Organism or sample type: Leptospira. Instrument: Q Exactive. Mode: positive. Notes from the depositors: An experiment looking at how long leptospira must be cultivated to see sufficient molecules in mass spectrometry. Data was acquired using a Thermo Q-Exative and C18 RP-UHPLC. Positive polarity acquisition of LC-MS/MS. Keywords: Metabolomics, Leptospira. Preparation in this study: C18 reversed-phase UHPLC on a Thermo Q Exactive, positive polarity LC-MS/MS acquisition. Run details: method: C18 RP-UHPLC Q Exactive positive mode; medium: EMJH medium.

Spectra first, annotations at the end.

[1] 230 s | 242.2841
242.2843	100 precursor
57.0704	40 C4H9+
71.0858	31 C5H11+
85.1012	14 C6H13+
95.0853	2
80.9479	2
159.9700	2
202.0391	2
81.0699	2
69.0700	2 C5H9+
86.1046	1
97.1013	1
109.1009	1
58.0738	1
209.8586	1
208.7827	1
55.0548	1
149.1338	1
82.8758	1
[2] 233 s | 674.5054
59.0496	100 C3H7O+
117.0910	43 C6H13O2+
175.1329	14 C9H19O3+
57.0340	7 C3H5O+
115.0753	5 C6H11O2+
233.1752	4
447.3460	3
60.0530	2
99.0807	2
101.0961	2
[3] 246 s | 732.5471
59.0496	100 C3H7O+
117.0910	41 C6H13O2+
175.1329	14 C9H19O3+
57.0340	5 C3H5O+
447.3484	5
233.1749	4 C12H25O4+
115.0755	4
[4] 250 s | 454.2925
313.2728	100 C19H37O3+
57.0703	19 C4H9+
314.2761	19
71.0857	18 C5H11+
95.0854	14 C7H11+
85.1012	13 C6H13+
81.0699	9 C6H9+
83.0855	8 C6H11+
109.1011	8 C8H13+
57.0339	6 C3H5O+
282.2785	6 C18H36NO+
97.1011	5 C7H13+
69.0701	5 C5H9+
257.2472	4 C16H33O2+
299.2571	4 C18H35O3+
67.0545	4
123.1167	4
155.0103	3
239.2366	2
175.1229	2
300.2606	2
89.0596	2
[5] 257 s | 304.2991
304.2994	100 precursor
91.0543	49 C7H7+
212.2375	25 C14H30N+ (loss of C7H8)
58.0656	17 C3H8N+
213.2405	3
92.0576	2
113.0597	1
[6] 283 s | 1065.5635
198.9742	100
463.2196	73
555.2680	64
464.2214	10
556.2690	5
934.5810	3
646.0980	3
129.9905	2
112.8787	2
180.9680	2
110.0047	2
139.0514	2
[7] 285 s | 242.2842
242.2843	100 precursor
57.0704	42 C4H9+
71.0859	29 C5H11+
85.1013	16 C6H13+
80.9480	3
159.9698	1
58.0738	1
[8] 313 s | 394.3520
89.0597	100
195.1226	54 C8H19O5+
133.0858	46
57.0703	24 C4H9+
377.3256	23 C21H45O5+ (loss of NH3)
71.0857	22 C5H11+
85.1012	14 C6H13+
376.2596	13
80.9480	13
177.1122	9
377.2631	8
107.0702	7 C4H11O3+
82.9451	6
196.1267	5
378.3280	3
151.0964	3
73.0286	2
73.0650	2
[9] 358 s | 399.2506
199.0728	100 C6H16O5P+
57.0704	71 C4H9+
299.1613	40 C12H28O6P+
101.0961	34 C6H13O+
83.0856	33 C6H11+
55.0547	26 C4H7+
143.0100	16 C2H8O5P+
98.9841	13 H4O4P+
80.9477	5
184.8891	5
59.0495	5 C3H7O+
125.0002	4 C2H6O4P+
382.7550	4
89.0601	4
185.0941	3
58.0737	3
56.0623	3

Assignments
1 (242.2841): Composition C16H36N+; not identified further. Class: Organonitrogen compounds.
2 (674.5054): C33H68O12, seen as [M+NH4]+; assigned to PPG (11), CC(O)COC(C)COC(C)COC(C)COC(C)COC(C)COC(C)COC(C)COC(C)COC(C)COC(C)CO.
Chance of each structure for C33H68O12 [M+NH4]+: PPG (11), CC(O)COC(C)COC(C)COC(C)COC(C)COC(C)COC(C)COC(C)COC(C)COC(C)COC(C)CO (94%); something else (6%)
3 (732.5471): C36H74O13, seen as [M+NH4]+; assigned to PPG (12), CC(O)COC(C)COC(C)COC(C)COC(C)COC(C)COC(C)COC(C)COC(C)COC(C)COC(C)COC(C)CO. Class: Organooxygen compounds.
Chance of each structure for C36H74O13 [M+NH4]+: PPG (12), CC(O)COC(C)COC(C)COC(C)COC(C)COC(C)COC(C)COC(C)COC(C)COC(C)COC(C)COC(C)CO (95%); something else (5%)
4 (454.2925): Level 3: LPE 16:0 | C21H44NO7P | [M+H]+.
5 (304.2991): [M]+ of C21H38N: Benzododecinium, CCCCCCCCCCCC[N+](C)(C)Cc1ccccc1, or an isomer much like it. Class: Benzene and substituted derivatives.
Chance of each structure for C21H38N [M]+: Benzododecinium, CCCCCCCCCCCC[N+](C)(C)Cc1ccccc1 (97%); something else (3%)
6 (1065.5635): Not annotated.
7 (242.2842): Composition C16H36N+; not identified further. Class: Organonitrogen compounds.
8 (394.3520): Likely formula C21H44O5 ([M+NH4]+, ion C21H48NO5+). Class: Organooxygen compounds.
Chance of each structure for C21H44O5 [M+NH4]+: 2-[2-[2-(2-tridecoxyethoxy)ethoxy]ethoxy]ethanol, CCCCCCCCCCCCCOCCOCCOCCOCCO (30%); 2-[2-[2-[2-(11-methyldodecoxy)ethoxy]ethoxy]ethoxy]ethanol, CC(C)CCCCCCCCCCOCCOCCOCCOCCO (5%); something else (65%)
9 (399.2506): [M+H]+ of C18H39O7P: Tri(butoxyethyl)phosphate, CCCCOCCOP(=O)(OCCOCCCC)OCCOCCCC, or an isomer much like it. Class: Organic phosphoric acids and derivatives.
Chance of each structure for C18H39O7P [M+H]+: Tri(butoxyethyl)phosphate, CCCCOCCOP(=O)(OCCOCCCC)OCCOCCCC (48%); something else (52%)
